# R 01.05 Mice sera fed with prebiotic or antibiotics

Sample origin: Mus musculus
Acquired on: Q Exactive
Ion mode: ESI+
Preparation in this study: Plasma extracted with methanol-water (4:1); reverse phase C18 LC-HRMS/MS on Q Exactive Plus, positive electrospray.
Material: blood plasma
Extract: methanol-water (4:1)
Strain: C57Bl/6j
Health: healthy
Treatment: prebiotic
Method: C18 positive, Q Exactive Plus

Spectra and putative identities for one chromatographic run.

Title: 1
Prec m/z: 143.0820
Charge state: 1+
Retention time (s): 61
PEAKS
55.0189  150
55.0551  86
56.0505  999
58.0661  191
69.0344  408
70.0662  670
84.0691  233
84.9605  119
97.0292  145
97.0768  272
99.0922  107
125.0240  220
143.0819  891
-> The ion is C6H11N2O2+.
Fragment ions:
143.0819 = precursor
99.0922 = C5H11N2+ loss of CO2
97.0768 = C5H9N2+ loss of CH2O2
97.0292 = C5H5O2+ loss of CH6N2
70.0662 = C4H8N+ loss of C2H3NO2
69.0344 = C4H5O+ loss of C2H6N2O
58.0661 = C3H8N+ loss of C3H3NO2
56.0505 = C3H6N+ loss of C3H5NO2
55.0551 = C4H7+ loss of C2H4N2O2
55.0189 = C3H3O+ loss of C3H8N2O

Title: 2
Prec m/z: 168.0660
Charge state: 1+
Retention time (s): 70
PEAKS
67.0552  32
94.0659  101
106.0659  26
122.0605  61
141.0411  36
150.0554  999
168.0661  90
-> Ion C8H10NO3+, likely [M+H]+ of C8H9NO3; structure open. Class: Pyridines and derivatives.
Ranked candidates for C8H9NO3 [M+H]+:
Pyridoxal, Cc1ncc(CO)c(C=O)c1O, p=0.42
not listed, p=0.58
Fragment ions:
168.0661 = precursor
150.0554 = C8H8NO2+ loss of H2O
122.0605 = C7H8NO+ loss of CH2O2
94.0659 = C6H8N+ loss of C2H2O3

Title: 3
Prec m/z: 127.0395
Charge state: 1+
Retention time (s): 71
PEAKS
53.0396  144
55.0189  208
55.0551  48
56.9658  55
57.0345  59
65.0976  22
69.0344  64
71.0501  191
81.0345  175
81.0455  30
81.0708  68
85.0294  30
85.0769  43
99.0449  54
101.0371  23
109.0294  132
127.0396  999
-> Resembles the [M+H-H2O]+ spectrum of Monomethyl glutaric acid (COC(=O)CCCC(=O)O, m/z 129.0546); the precursor differs by -H2. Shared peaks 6, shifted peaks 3. That gives C6H7O3+. The link is tentative.
Fragment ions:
127.0396 = precursor
109.0294 = C6H5O2+ loss of H2O
99.0449 = C5H7O2+ loss of CO
85.0294 = C4H5O2+ loss of C2H2O
81.0345 = C5H5O+ loss of CH2O2
71.0501 = C4H7O+ loss of C2O2
69.0344 = C4H5O+ loss of C2H2O2
57.0345 = C3H5O+ loss of C3H2O2
55.0551 = C4H7+ loss of C2O3
55.0189 = C3H3O+ loss of C3H4O2
53.0396 = C4H5+ loss of C2H2O3

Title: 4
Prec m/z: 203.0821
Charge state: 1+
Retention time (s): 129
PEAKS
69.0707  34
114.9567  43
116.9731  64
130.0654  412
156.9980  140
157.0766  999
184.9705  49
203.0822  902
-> The ion is C11H11N2O2+.
Fragment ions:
203.0822 = precursor
157.0766 = C10H9N2+ loss of CH2O2
130.0654 = C9H8N+ loss of C2H3NO2

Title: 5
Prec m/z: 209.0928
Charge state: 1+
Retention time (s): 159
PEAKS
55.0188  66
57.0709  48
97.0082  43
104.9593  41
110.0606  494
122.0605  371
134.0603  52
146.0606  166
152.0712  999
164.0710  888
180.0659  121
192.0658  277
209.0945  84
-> The ion is C10H13N2O3+.
Ranked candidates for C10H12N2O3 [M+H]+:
Formyl-5-hydroxykynurenamine, NCCC(=O)c1cc(O)ccc1NC=O, p=0.25
not listed, p=0.75
Fragment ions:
209.0945 = precursor
192.0658 = C10H10NO3+ loss of NH3
180.0659 = C9H10NO3+ loss of CH3N
164.0710 = C9H10NO2+ loss of CH3NO
152.0712 = C8H10NO2+ loss of C2H3NO
146.0606 = C9H8NO+ loss of CH5NO2
134.0603 = C8H8NO+ loss of C2H5NO2
122.0605 = C7H8NO+ loss of C3H5NO2
110.0606 = C6H8NO+ loss of C4H5NO2
57.0709 = C4H9+
55.0188 = C3H3O+

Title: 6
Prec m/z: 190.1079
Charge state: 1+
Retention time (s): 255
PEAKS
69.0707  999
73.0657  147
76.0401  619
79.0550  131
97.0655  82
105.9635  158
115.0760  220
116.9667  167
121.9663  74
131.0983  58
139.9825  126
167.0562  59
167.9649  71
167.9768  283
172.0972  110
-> The ion is C8H16NO4+. Class: Carboxylic acids and derivatives.
Fragment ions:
172.0972 = C8H14NO3+ loss of H2O
115.0760 = C6H11O2+ loss of C2H5NO2
97.0655 = C6H9O+ loss of C2H7NO3
79.0550 = C6H7+
76.0401 = C2H6NO2+
73.0657 = C4H9O+
69.0707 = C5H9+

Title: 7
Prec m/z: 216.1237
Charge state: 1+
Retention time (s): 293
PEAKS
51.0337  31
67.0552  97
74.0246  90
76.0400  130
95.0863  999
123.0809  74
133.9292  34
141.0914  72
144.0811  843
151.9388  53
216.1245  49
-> The ion is C10H18NO4+. Class: Carboxylic acids and derivatives.
Fragment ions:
216.1245 = precursor
144.0811 = C10H10N+ loss of H8O4
141.0914 = C8H13O2+ loss of C2H5NO2
123.0809 = C8H11O+ loss of C2H7NO3
95.0863 = C7H11+
76.0400 = C2H6NO2+
74.0246 = C2H4NO2+
67.0552 = C5H7+

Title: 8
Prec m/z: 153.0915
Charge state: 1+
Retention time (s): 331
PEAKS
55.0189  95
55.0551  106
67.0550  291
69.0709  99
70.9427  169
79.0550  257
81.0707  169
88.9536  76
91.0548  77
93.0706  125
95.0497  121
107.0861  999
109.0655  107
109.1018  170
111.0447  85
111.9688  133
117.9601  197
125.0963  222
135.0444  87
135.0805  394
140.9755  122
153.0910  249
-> The ion is C9H13O2+.
Fragment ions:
153.0910 = precursor
135.0805 = C9H11O+ loss of H2O
125.0963 = C8H13O+ loss of CO
111.0447 = C6H7O2+ loss of C3H6
109.1018 = C8H13+ loss of CO2
109.0655 = C7H9O+ loss of C2H4O
107.0861 = C8H11+ loss of CH2O2
95.0497 = C6H7O+ loss of C3H6O
93.0706 = C7H9+ loss of C2H4O2
91.0548 = C7H7+ loss of C2H6O2
81.0707 = C6H9+ loss of C3H4O2
79.0550 = C6H7+ loss of C3H6O2
69.0709 = C5H9+ loss of C4H4O2
67.0550 = C5H7+ loss of C4H6O2
55.0551 = C4H7+ loss of C5H6O2
55.0189 = C3H3O+ loss of C6H10O

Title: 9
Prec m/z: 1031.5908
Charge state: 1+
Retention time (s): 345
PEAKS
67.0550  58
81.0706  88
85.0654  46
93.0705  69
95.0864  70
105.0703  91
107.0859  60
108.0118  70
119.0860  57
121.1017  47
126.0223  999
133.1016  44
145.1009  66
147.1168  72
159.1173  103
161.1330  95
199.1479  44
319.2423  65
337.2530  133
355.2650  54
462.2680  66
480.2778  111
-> The ion is C52H91N2O14S2+. Class: Steroids and steroid derivatives.
Ranked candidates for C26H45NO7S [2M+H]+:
taurohyocholic acid, CC(CCC(=O)NCCS(=O)(=O)O)C1CCC2C3C(O)C(O)C4CC(O)CCC4(C)C3CCC12C, p=0.30
not listed, p=0.70
Fragment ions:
355.2650 = C24H35O2+
161.1330 = C12H17+
159.1173 = C12H15+
147.1168 = C11H15+
133.1016 = C10H13+
126.0223 = C2H8NO3S+
121.1017 = C9H13+
119.0860 = C9H11+
108.0118 = C2H6NO2S+
107.0859 = C8H11+
105.0703 = C8H9+
95.0864 = C7H11+
93.0705 = C7H9+
85.0654 = C5H9O+
81.0706 = C6H9+
67.0550 = C5H7+

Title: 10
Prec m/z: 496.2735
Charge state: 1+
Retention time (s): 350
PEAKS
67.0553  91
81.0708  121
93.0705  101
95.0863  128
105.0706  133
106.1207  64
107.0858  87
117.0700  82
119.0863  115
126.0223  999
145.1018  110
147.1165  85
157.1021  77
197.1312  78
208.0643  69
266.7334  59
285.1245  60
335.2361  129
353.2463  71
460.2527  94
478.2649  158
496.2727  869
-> The ion is C26H42NO6S+. Class: Steroids and steroid derivatives.
Ranked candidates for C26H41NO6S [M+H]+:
CC(CCC(=O)NCCS(=O)(=O)O)C1CCC2C3C(=O)C=C4CC(O)CCC4(C)C3CCC12C (in silico), p=0.04
CC(CCC(=O)NCCS(=O)(=O)O)C1CCC2C3=CCC4CC(O)CCC4(C)C3CC(=O)C21C (in silico), p=0.04
CC(CCC(=O)NCCS(=O)(=O)O)C1CCC2C3=C(C(=O)CC21C)C1(C)CCC(O)CC1CC3 (in silico), p=0.03
not listed, p=0.89
Fragment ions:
496.2727 = precursor
478.2649 = C26H40NO5S+ loss of H2O
460.2527 = C26H38NO4S+ loss of 2 H2O
208.0643 = C7H14NO4S+
157.1021 = C12H13+
145.1018 = C11H13+
126.0223 = C2H8NO3S+
119.0863 = C9H11+
117.0700 = C9H9+
107.0858 = C8H11+
105.0706 = C8H9+
95.0863 = C7H11+
93.0705 = C7H9+
81.0708 = C6H9+
67.0553 = C5H7+

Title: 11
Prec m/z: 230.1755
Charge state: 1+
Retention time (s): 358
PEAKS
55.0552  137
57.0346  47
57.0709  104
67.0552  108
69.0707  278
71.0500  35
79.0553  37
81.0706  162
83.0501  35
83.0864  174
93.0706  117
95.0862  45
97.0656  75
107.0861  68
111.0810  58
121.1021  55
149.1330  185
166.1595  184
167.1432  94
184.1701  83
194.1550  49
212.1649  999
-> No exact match. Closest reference: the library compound, CCCC(C)CC(CN)CC(=O)O ([M+H]+ 188.1645), shifted by +42.0106 (+C2H2O). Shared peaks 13, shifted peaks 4. That gives C12H23NO3 ([M+H]+). The formula is firmer than the structure.
Fragment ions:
212.1649 = C12H22NO2+ loss of H2O
194.1550 = C12H20NO+ loss of 2 H2O
167.1432 = C11H19O+ loss of CH5NO2
111.0810 = C7H11O+
107.0861 = C8H11+
97.0656 = C6H9O+
95.0862 = C7H11+
93.0706 = C7H9+
83.0864 = C6H11+
83.0501 = C5H7O+
81.0706 = C6H9+
79.0553 = C6H7+
71.0500 = C4H7O+
69.0707 = C5H9+
67.0552 = C5H7+
57.0709 = C4H9+
57.0346 = C3H5O+
55.0552 = C4H7+

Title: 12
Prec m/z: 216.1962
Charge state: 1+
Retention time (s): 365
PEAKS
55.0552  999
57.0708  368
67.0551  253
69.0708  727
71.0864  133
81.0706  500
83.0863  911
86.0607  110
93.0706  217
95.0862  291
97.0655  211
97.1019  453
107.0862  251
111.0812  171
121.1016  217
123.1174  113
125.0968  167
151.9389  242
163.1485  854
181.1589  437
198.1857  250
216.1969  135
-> The ion is C12H26NO2+. Class: Fatty Acyls.
Fragment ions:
216.1969 = precursor
198.1857 = C12H24NO+ loss of H2O
181.1589 = C12H21O+ loss of H2O + NH3
163.1485 = C12H19+ loss of 2 H2O + NH3
123.1174 = C9H15+ loss of C3H11NO2
121.1016 = C9H13+ loss of C3H13NO2
111.0812 = C7H11O+
107.0862 = C8H11+
97.1019 = C7H13+
97.0655 = C6H9O+
95.0862 = C7H11+
93.0706 = C7H9+
86.0607 = C4H8NO+
83.0863 = C6H11+
81.0706 = C6H9+
71.0864 = C5H11+
69.0708 = C5H9+
67.0551 = C5H7+
57.0708 = C4H9+
55.0552 = C4H7+

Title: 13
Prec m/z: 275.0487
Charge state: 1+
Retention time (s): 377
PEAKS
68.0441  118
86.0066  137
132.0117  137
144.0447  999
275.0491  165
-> Ion C13H11N2O3S+, likely [M+H]+ of C13H10N2O3S; structure open.
Ranked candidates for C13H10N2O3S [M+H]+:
Indolokine A4, O=C(C1=NC(C(=O)O)CS1)c1c[nH]c2ccccc12, p=0.49
not listed, p=0.51
Fragment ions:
275.0491 = precursor
144.0447 = C9H6NO+
132.0117 = C4H6NO2S+
86.0066 = C3H4NS+

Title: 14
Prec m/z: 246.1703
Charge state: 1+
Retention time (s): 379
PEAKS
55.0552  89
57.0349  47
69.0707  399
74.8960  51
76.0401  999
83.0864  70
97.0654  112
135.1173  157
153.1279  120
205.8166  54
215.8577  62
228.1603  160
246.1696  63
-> The ion is C12H24NO4+. Class: Carboxylic acids and derivatives.
Fragment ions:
246.1696 = precursor
228.1603 = C12H22NO3+ loss of H2O
153.1279 = C10H17O+ loss of C2H7NO3
135.1173 = C10H15+
97.0654 = C6H9O+
83.0864 = C6H11+
76.0401 = C2H6NO2+
69.0707 = C5H9+
55.0552 = C4H7+

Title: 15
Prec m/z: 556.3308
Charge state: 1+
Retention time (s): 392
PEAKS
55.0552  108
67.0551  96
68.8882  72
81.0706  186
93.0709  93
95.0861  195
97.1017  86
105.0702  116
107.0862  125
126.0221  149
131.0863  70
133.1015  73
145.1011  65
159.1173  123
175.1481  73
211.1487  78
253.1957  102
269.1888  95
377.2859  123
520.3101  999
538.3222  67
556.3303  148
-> The ion is C29H50NO7S+. Class: Steroids and steroid derivatives.
Fragment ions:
556.3303 = precursor
538.3222 = C29H48NO6S+ loss of H2O
520.3101 = C29H46NO5S+ loss of 2 H2O
377.2859 = C27H37O+
253.1957 = C19H25+
211.1487 = C16H19+
175.1481 = C13H19+
159.1173 = C12H15+
145.1011 = C11H13+
133.1015 = C10H13+
131.0863 = C10H11+
126.0221 = C2H8NO3S+
107.0862 = C8H11+
105.0702 = C8H9+
97.1017 = C7H13+
95.0861 = C7H11+
93.0709 = C7H9+
81.0706 = C6H9+
67.0551 = C5H7+
55.0552 = C4H7+

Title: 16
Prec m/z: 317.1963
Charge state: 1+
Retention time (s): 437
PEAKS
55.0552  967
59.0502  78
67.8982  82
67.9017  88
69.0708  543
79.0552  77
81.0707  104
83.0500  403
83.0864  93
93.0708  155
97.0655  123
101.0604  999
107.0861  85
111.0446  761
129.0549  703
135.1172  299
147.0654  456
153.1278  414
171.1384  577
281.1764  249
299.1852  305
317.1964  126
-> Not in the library, but it fragments like 3-hydroxydecanoyl glutamic acid (CCCCCCCC(O)CC(=O)NC(CCC(=O)O)C(=O)O) offset by -0.9952 = +CH -N. 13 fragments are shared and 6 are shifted. Ion C16H29O6+, neutral C16H28O6. Treat the relationship as a lead only.
Fragment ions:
317.1964 = precursor
281.1764 = C16H25O4+ loss of 2 H2O
153.1278 = C10H17O+
147.0654 = C6H11O4+
135.1172 = C10H15+
129.0549 = C6H9O3+
107.0861 = C8H11+
101.0604 = C5H9O2+
97.0655 = C6H9O+
93.0708 = C7H9+
83.0864 = C6H11+
83.0500 = C5H7O+
81.0707 = C6H9+
79.0552 = C6H7+
69.0708 = C5H9+
55.0552 = C4H7+

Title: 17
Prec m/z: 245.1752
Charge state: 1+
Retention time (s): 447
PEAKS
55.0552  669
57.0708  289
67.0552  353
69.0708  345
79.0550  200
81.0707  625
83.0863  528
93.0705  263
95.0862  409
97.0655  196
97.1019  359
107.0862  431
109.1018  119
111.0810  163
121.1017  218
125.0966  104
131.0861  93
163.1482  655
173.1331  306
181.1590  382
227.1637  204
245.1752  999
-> Brassylic acid, C13H24O4, [M+H]+, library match (level 2). SMILES O=C(O)CCCCCCCCCCCC(=O)O Shorthand FA 13:1;O2. The spectrum does not place double bonds or branches. Belongs to Lipids and lipid-like molecules > Fatty Acyls.
Fragment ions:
245.1752 = precursor
181.1590 = C12H21O+ loss of CH2O2 + H2O
173.1331 = C13H17+ loss of H8O4
163.1482 = C12H19+ loss of CH6O4
131.0861 = C10H11+
125.0966 = C8H13O+
121.1017 = C9H13+
111.0810 = C7H11O+
109.1018 = C8H13+
107.0862 = C8H11+
97.1019 = C7H13+
97.0655 = C6H9O+
95.0862 = C7H11+
93.0705 = C7H9+
83.0863 = C6H11+
81.0707 = C6H9+
79.0550 = C6H7+
69.0708 = C5H9+
67.0552 = C5H7+
57.0708 = C4H9+
55.0552 = C4H7+

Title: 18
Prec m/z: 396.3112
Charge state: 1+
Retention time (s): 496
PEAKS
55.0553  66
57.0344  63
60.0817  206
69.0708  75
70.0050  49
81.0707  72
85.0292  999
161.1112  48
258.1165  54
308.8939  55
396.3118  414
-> The ion is C23H42NO4+. Class: Fatty Acyls.
Fragment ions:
396.3118 = precursor
85.0292 = C4H5O2+
81.0707 = C6H9+
69.0708 = C5H9+
60.0817 = C3H10N+
57.0344 = C3H5O+
55.0553 = C4H7+

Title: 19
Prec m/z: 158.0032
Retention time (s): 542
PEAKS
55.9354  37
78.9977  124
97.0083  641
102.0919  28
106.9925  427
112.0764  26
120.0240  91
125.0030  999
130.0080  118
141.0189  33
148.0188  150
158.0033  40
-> No confident match or formula.

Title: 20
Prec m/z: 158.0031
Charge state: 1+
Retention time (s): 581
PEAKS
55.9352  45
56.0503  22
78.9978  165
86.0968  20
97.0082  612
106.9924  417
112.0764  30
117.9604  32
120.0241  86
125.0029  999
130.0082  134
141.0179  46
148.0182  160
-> Not annotated.
